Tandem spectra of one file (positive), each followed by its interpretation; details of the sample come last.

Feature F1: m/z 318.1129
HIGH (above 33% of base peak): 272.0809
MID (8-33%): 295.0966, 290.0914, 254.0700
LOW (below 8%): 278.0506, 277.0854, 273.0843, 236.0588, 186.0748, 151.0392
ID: Unknown. RT = 246 s

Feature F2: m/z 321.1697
HIGH (above 33% of base peak): 321.1694 [C18H25O5+ (precursor)]
MID (8-33%): 303.1592 [C18H23O4+ (loss of H2O)], 303.0866, 285.1487 [C18H21O3+ (loss of 2 H2O)], 267.1382 [C18H19O2+ (loss of 3 H2O)], 231.0654, 181.1225 [C11H17O2+ (loss of C7H8O3)], 163.1119 [C11H15O+ (loss of C7H10O4)], 123.0442 [C7H7O2+ (loss of C11H18O3)], 121.1013
LOW (below 8%): 303.0502, 277.0708, 257.1538 [C17H21O2+ (loss of CH2O2 + H2O)], 249.1281 [C18H17O+ (loss of H8O4)], 243.1381 [C16H19O2+ (loss of C2H6O3)], 239.1434 [C17H19O+ (loss of CH6O4)], 229.0858, 225.1276 [C16H17O+ (loss of C2H8O4)], 179.1067 [C11H15O2+ (loss of C7H10O3)], 175.1118 [C12H15O+ (loss of C6H10O4)], 161.0962 [C11H13O+ (loss of C7H12O4)], 145.1012 [C11H13+ (loss of C7H12O5)], 141.0550 [C7H9O3+ (loss of C11H16O2)], 129.0657, 128.1072, 120.0809, 95.0492 [C6H7O+], 58.0655
ID: C18H25O5+ fits the precursor and fragments; [M+H]+ of C18H24O5. Structure not assigned. RT = 248 s

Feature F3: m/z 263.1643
HIGH (above 33% of base peak): 263.1645 [C16H23O3+ (precursor)]
MID (8-33%): 245.1538 [C16H21O2+ (loss of H2O)], 221.1173 [C13H17O3+ (loss of C3H6)], 203.1068 [C13H15O2+ (loss of C3H8O)], 195.1019 [C11H15O3+ (loss of C5H8)], 189.0910 [C12H13O2+ (loss of C4H10O)], 177.0913 [C11H13O2+ (loss of C5H10O)], 175.1119 [C12H15O+ (loss of C4H8O2)], 151.0755 [C9H11O2+ (loss of C7H12O)], 147.1170 [C11H15+ (loss of C5H8O3)], 133.1013 [C10H13+ (loss of C6H10O3)], 125.0598 [C7H9O2+ (loss of C9H14O)], 119.0857 [C9H11+ (loss of C7H12O3)], 109.1013 [C8H13+ (loss of C8H10O3)], 107.0856 [C8H11+ (loss of C8H12O3)], 105.0700 [C8H9+ (loss of C8H14O3)], 95.0856 [C7H11+ (loss of C9H12O3)], 95.0492 [C6H7O+ (loss of C10H16O2)], 81.0700 [C6H9+ (loss of C10H14O3)], 67.0545 [C5H7+ (loss of C11H16O3)]
LOW (below 8%): 245.2265, 245.0804, 227.1437 [C16H19O+ (loss of 2 H2O)], 185.1329 [C14H17+ (loss of C2H6O3)], 149.0963 [C10H13O+ (loss of C6H10O2)], 131.0857 [C10H11+ (loss of C6H12O3)], 121.1013, 93.0699 [C7H9+ (loss of C9H14O3)]
ID: The ion is C16H23O3+. RT = 247 s

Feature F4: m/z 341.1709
HIGH (above 33% of base peak): 341.1710 [C16H25N2O6+ (precursor)], 313.1760 [C15H25N2O5+ (loss of CO)], 295.1654 [C15H23N2O4+ (loss of CH2O2)], 267.1705 [C14H23N2O3+ (loss of C2H2O3)], 168.1020 [C9H14NO2+ (loss of C7H11NO4)]
MID (8-33%): 323.1605 [C16H23N2O5+ (loss of H2O)], 278.0504, 84.0808 [C5H10N+]
LOW (below 8%): 324.1623, 319.0770, 314.1790, 301.0669, 296.1686, 268.1739, 249.1600 [C14H21N2O2+ (loss of C2H4O4)], 221.1655 [C13H21N2O+ (loss of C3H4O5)], 196.0969 [C10H14NO3+ (loss of C6H11NO3)], 184.1335 [C10H18NO2+ (loss of C6H7NO4)], 170.1176, 169.1054, 156.1021 [C8H14NO2+ (loss of C8H11NO4)], 81.0700
ID: C16H25N2O6+; most likely C16H24N2O6 as [M+H]+. No structure assigned. RT = 249 s

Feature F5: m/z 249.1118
HIGH (above 33% of base peak): 249.1112 [C14H17O4+ (precursor)], 203.1069 [C13H15O2+ (loss of CH2O2)], 109.1013 [C8H13+ (loss of C6H4O4)]
MID (8-33%): 231.1746, 231.1018 [C14H15O3+ (loss of H2O)], 189.1640, 175.1118 [C12H15O+ (loss of C2H2O3)], 175.0756 [C11H11O2+ (loss of C3H6O2)], 121.0649 [C8H9O+ (loss of C6H8O3)], 95.0856 [C7H11+ (loss of C7H6O4)], 93.0700 [C7H9+ (loss of C7H8O4)], 67.0544 [C5H7+ (loss of C9H10O4)]
LOW (below 8%): 231.1375, 213.1640, 208.0951, 204.1106, 188.0834, 157.1013 [C12H13+ (loss of C2H4O4)], 147.1170 [C11H15+ (loss of C3H2O4)], 139.0756 [C8H11O2+ (loss of C6H6O2)], 135.1171 [C10H15+ (loss of C4H2O4)], 135.0806 [C9H11O+ (loss of C5H6O3)], 133.1014 [C10H13+ (loss of C4H4O4)], 121.1013, 119.0857 [C9H11+ (loss of C5H6O4)], 107.0856 [C8H11+ (loss of C6H6O4)], 105.0700 [C8H9+ (loss of C6H8O4)], 81.0701 [C6H9+ (loss of C8H8O4)]
ID: C14H17O4+; most likely C14H16O4 as [M+H]+. No structure assigned. RT = 247 s

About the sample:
Sample origin: Alternaria
MS platform: Q Exactive
This injection: extract: ethyl acetate; time: 3 weeks; method: C18 reverse phase, positive ESI, Q Exactive; material: fungal culture extract
Data set: Chemical and Genetic Fungal Diversity
Accession: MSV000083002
